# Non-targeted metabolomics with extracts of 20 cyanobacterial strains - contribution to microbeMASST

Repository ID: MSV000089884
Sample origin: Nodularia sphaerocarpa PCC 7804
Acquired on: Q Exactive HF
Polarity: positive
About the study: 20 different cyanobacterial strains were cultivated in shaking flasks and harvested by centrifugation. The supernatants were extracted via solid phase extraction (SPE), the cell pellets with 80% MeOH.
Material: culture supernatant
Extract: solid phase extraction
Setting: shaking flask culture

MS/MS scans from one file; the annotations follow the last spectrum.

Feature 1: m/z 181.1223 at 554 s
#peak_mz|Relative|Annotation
55.055|96|C4H7+ loss of C7H10O2
81.070|77|C6H9+ loss of C5H8O2
93.070|173|C7H9+ loss of C4H8O2
95.086|165|C7H11+ loss of C4H6O2
107.086|246|C8H11+ loss of C3H6O2
111.044|345|C6H7O2+ loss of C5H10
121.101|151|C9H13+ loss of C2H4O2
125.059|106|C7H9O2+ loss of C4H8
135.080|104|C9H11O+ loss of C2H6O
135.117|440|C10H15+ loss of CH2O2
139.075|62|C8H11O2+ loss of C3H6
145.101|81|C11H13+ loss of 2 H2O
163.112|256|C11H15O+ loss of H2O
181.122|999|C11H17O2+ precursor
Feature 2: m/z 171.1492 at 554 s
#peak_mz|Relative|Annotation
55.055|106|C4H7+ loss of C5H12N2O
72.045|901|C3H6NO+ loss of C6H13N
83.086|226|C6H11+ loss of C3H8N2O
89.071|999|C3H9N2O+ loss of C6H10
148.977|50|
171.149|898|C9H19N2O+ precursor
Feature 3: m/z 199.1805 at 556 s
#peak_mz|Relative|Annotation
69.071|35|
72.045|41|C3H6NO+ loss of C8H17N
74.097|999|C4H12N+ loss of C7H11NO
83.086|66|C6H11+ loss of C5H12N2O
100.076|315|C5H10NO+ loss of C6H13N
199.180|236|C11H23N2O+ precursor
Feature 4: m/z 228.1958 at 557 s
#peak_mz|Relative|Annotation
55.055|195|C4H7+ loss of C9H19NO2
60.045|251|C2H6NO+ loss of C11H20O
67.055|325|C5H7+ loss of C8H19NO2
69.071|247|C5H9+ loss of C8H17NO2
81.070|417|C6H9+ loss of C7H17NO2
83.086|414|C6H11+ loss of C7H15NO2
93.070|116|C7H9+ loss of C6H17NO2
95.086|999|C7H11+ loss of C6H15NO2
97.102|223|C7H13+ loss of C6H13NO2
109.102|517|C8H13+ loss of C5H13NO2
133.101|109|C10H13+ loss of C3H13NO2
175.148|336|C13H19+ loss of 2 H2O + NH3
193.159|157|C13H21O+ loss of H2O + NH3
221.932|104|
Feature 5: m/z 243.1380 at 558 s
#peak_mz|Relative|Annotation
71.050|40|C4H7O+ loss of C12H12O
99.044|293|C5H7O2+ loss of C11H12
155.086|67|C12H11+ loss of C4H8O2
156.094|54|
157.101|56|C12H13+ loss of C4H6O2
168.093|51|
169.101|273|C13H13+ loss of C3H6O2
182.109|197|C14H14+•
183.117|824|C14H15+ loss of C2H4O2
184.125|49|
197.132|999|C15H17+ loss of CH2O2
207.116|75|C16H15+ loss of 2 H2O
225.127|250|C16H17O+ loss of H2O
243.138|470|C16H19O2+ precursor
Feature 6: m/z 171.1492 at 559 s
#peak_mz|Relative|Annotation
55.055|76|C4H7+ loss of C5H12N2O
72.045|849|C3H6NO+ loss of C6H13N
83.086|230|C6H11+ loss of C3H8N2O
89.071|999|C3H9N2O+ loss of C6H10
148.977|53|
171.149|893|C9H19N2O+ precursor
Feature 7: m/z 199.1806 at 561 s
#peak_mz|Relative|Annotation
69.070|35|
72.045|62|C3H6NO+ loss of C8H17N
74.097|999|C4H12N+ loss of C7H11NO
83.086|85|C6H11+ loss of C5H12N2O
100.076|307|C5H10NO+ loss of C6H13N
117.102|37|
199.181|267|C11H23N2O+ precursor
Feature 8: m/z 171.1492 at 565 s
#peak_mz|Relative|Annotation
55.055|89|C4H7+ loss of C5H12N2O
72.045|888|C3H6NO+ loss of C6H13N
83.086|274|C6H11+ loss of C3H8N2O
89.071|999|C3H9N2O+ loss of C6H10
148.977|39|
171.149|931|C9H19N2O+ precursor
Feature 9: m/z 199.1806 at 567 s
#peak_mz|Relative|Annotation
72.045|71|C3H6NO+ loss of C8H17N
74.097|999|C4H12N+ loss of C7H11NO
83.086|69|C6H11+ loss of C5H12N2O
100.076|304|C5H10NO+ loss of C6H13N
199.180|268|C11H23N2O+ precursor
Feature 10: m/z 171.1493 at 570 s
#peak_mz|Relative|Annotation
55.055|90|C4H7+ loss of C5H12N2O
72.045|868|C3H6NO+ loss of C6H13N
83.086|252|C6H11+ loss of C3H8N2O
89.071|999|C3H9N2O+ loss of C6H10
148.977|39|
171.149|912|C9H19N2O+ precursor
Feature 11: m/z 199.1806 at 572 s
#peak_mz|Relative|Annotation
69.071|32|
72.045|69|C3H6NO+ loss of C8H17N
74.097|999|C4H12N+ loss of C7H11NO
83.086|70|C6H11+ loss of C5H12N2O
100.076|298|C5H10NO+ loss of C6H13N
199.180|246|C11H23N2O+ precursor
Feature 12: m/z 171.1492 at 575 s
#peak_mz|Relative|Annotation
55.055|86|C4H7+ loss of C5H12N2O
72.045|850|C3H6NO+ loss of C6H13N
83.086|236|C6H11+ loss of C3H8N2O
89.071|999|C3H9N2O+ loss of C6H10
148.977|48|
171.149|864|C9H19N2O+ precursor
Feature 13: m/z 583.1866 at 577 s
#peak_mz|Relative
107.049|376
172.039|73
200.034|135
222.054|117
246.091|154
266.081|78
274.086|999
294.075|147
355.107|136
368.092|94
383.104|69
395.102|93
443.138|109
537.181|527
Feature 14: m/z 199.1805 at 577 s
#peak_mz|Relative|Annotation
72.045|53|C3H6NO+ loss of C8H17N
74.097|999|C4H12N+ loss of C7H11NO
83.086|67|C6H11+ loss of C5H12N2O
100.076|291|C5H10NO+ loss of C6H13N
199.180|246|C11H23N2O+ precursor
Feature 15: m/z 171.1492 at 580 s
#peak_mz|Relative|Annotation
55.055|95|C4H7+ loss of C5H12N2O
72.045|834|C3H6NO+ loss of C6H13N
83.086|223|C6H11+ loss of C3H8N2O
89.071|999|C3H9N2O+ loss of C6H10
148.977|45|
171.149|804|C9H19N2O+ precursor
Feature 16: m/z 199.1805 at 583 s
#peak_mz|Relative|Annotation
55.055|34|
72.045|53|C3H6NO+ loss of C8H17N
74.097|999|C4H12N+ loss of C7H11NO
83.086|51|C6H11+ loss of C5H12N2O
100.076|290|C5H10NO+ loss of C6H13N
199.180|208|C11H23N2O+ precursor
Feature 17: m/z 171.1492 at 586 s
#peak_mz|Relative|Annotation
55.055|102|C4H7+ loss of C5H12N2O
72.045|918|C3H6NO+ loss of C6H13N
83.086|268|C6H11+ loss of C3H8N2O
89.071|999|C3H9N2O+ loss of C6H10
148.977|72|
171.149|860|C9H19N2O+ precursor
Feature 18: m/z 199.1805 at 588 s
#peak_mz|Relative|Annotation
55.055|33|
72.045|70|C3H6NO+ loss of C8H17N
74.097|999|C4H12N+ loss of C7H11NO
83.086|61|C6H11+ loss of C5H12N2O
100.076|294|C5H10NO+ loss of C6H13N
199.181|240|C11H23N2O+ precursor
Feature 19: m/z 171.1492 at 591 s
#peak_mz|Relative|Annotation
55.055|87|C4H7+ loss of C5H12N2O
72.045|898|C3H6NO+ loss of C6H13N
83.086|269|C6H11+ loss of C3H8N2O
89.071|999|C3H9N2O+ loss of C6H10
148.977|37|
171.149|878|C9H19N2O+ precursor
Feature 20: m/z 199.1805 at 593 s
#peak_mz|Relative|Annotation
72.045|54|C3H6NO+ loss of C8H17N
74.097|999|C4H12N+ loss of C7H11NO
83.086|76|C6H11+ loss of C5H12N2O
100.076|282|C5H10NO+ loss of C6H13N
199.181|247|C11H23N2O+ precursor

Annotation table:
1 (181.1223): C11H17O2+; most likely C11H16O2 as [M+H]+. No structure assigned.
2 (171.1492): C9H19N2O+; most likely C9H18N2O as [M+H]+. No structure assigned.
Chance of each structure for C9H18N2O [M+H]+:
- 3-Cyclohexyl-1,1-dimethylurea, CN(C)C(=O)NC1CCCCC1: 0.28
- not listed: 0.72
3 (199.1805): C11H23N2O+; most likely C11H22N2O as [M+H]+. No structure assigned. Class: Organic carbonic acids and derivatives. Estimated probability 0.96.
Chance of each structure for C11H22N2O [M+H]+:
- 3-cyclohexyl-1,1-diethylurea, CCN(CC)C(=O)NC1CCCCC1: 0.20
- not listed: 0.80
4 (228.1958): Ion formula C13H26NO2+; adduct and structure open.
5 (243.1380): Ion formula C16H19O2+; adduct and structure open. Estimated probability 1.00.
6 (171.1492): C9H19N2O+; most likely C9H18N2O as [M+H]+. No structure assigned. Estimated probability 0.90.
Chance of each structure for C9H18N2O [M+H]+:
- 3-Cyclohexyl-1,1-dimethylurea, CN(C)C(=O)NC1CCCCC1: 0.28
- not listed: 0.72
7 (199.1806): C11H23N2O+; most likely C11H22N2O as [M+H]+. No structure assigned. Class: Organic carbonic acids and derivatives.
Chance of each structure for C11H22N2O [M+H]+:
- 3-cyclohexyl-1,1-diethylurea, CCN(CC)C(=O)NC1CCCCC1: 0.20
- not listed: 0.80
8 (171.1492): C9H19N2O+; most likely C9H18N2O as [M+H]+. No structure assigned. Estimated probability 0.90.
Chance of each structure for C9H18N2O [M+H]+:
- 3-Cyclohexyl-1,1-dimethylurea, CN(C)C(=O)NC1CCCCC1: 0.28
- not listed: 0.72
9 (199.1806): C11H23N2O+; most likely C11H22N2O as [M+H]+. No structure assigned. Class: Organic carbonic acids and derivatives.
Chance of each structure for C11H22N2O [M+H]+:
- 3-cyclohexyl-1,1-diethylurea, CCN(CC)C(=O)NC1CCCCC1: 0.20
- not listed: 0.80
10 (171.1493): C9H19N2O+; most likely C9H18N2O as [M+H]+. No structure assigned. Estimated probability 0.91.
Chance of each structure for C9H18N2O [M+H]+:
- 3-Cyclohexyl-1,1-dimethylurea, CN(C)C(=O)NC1CCCCC1: 0.28
- not listed: 0.72
11 (199.1806): C11H23N2O+; most likely C11H22N2O as [M+H]+. No structure assigned. Class: Organic carbonic acids and derivatives.
Chance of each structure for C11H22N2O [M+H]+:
- 3-cyclohexyl-1,1-diethylurea, CCN(CC)C(=O)NC1CCCCC1: 0.20
- not listed: 0.80
12 (171.1492): C9H19N2O+; most likely C9H18N2O as [M+H]+. No structure assigned.
Chance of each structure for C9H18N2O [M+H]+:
- 3-Cyclohexyl-1,1-dimethylurea, CN(C)C(=O)NC1CCCCC1: 0.28
- not listed: 0.72
13 (583.1866): Unassigned.
14 (199.1805): C11H23N2O+; most likely C11H22N2O as [M+H]+. No structure assigned. Estimated probability 0.96.
Chance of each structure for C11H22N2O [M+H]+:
- 3-cyclohexyl-1,1-diethylurea, CCN(CC)C(=O)NC1CCCCC1: 0.20
- not listed: 0.80
15 (171.1492): C9H19N2O+; most likely C9H18N2O as [M+H]+. No structure assigned.
Chance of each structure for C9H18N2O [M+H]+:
- 3-Cyclohexyl-1,1-dimethylurea, CN(C)C(=O)NC1CCCCC1: 0.28
- not listed: 0.72
16 (199.1805): C11H23N2O+; most likely C11H22N2O as [M+H]+. No structure assigned.
Chance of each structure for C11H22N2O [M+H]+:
- 3-cyclohexyl-1,1-diethylurea, CCN(CC)C(=O)NC1CCCCC1: 0.20
- not listed: 0.80
17 (171.1492): C9H19N2O+; most likely C9H18N2O as [M+H]+. No structure assigned. Estimated probability 0.90.
Chance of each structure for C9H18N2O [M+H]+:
- 3-Cyclohexyl-1,1-dimethylurea, CN(C)C(=O)NC1CCCCC1: 0.28
- not listed: 0.72
18 (199.1805): C11H23N2O+; most likely C11H22N2O as [M+H]+. No structure assigned. Class: Organic carbonic acids and derivatives.
Chance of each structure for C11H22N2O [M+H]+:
- 3-cyclohexyl-1,1-diethylurea, CCN(CC)C(=O)NC1CCCCC1: 0.20
- not listed: 0.80
19 (171.1492): C9H19N2O+; most likely C9H18N2O as [M+H]+. No structure assigned. Estimated probability 0.91.
Chance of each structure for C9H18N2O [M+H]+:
- 3-Cyclohexyl-1,1-dimethylurea, CN(C)C(=O)NC1CCCCC1: 0.28
- not listed: 0.72
20 (199.1805): C11H23N2O+; most likely C11H22N2O as [M+H]+. No structure assigned. Class: Organic carbonic acids and derivatives. Estimated probability 0.96.
Chance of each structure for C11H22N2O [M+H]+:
- 3-cyclohexyl-1,1-diethylurea, CCN(CC)C(=O)NC1CCCCC1: 0.20
- not listed: 0.80
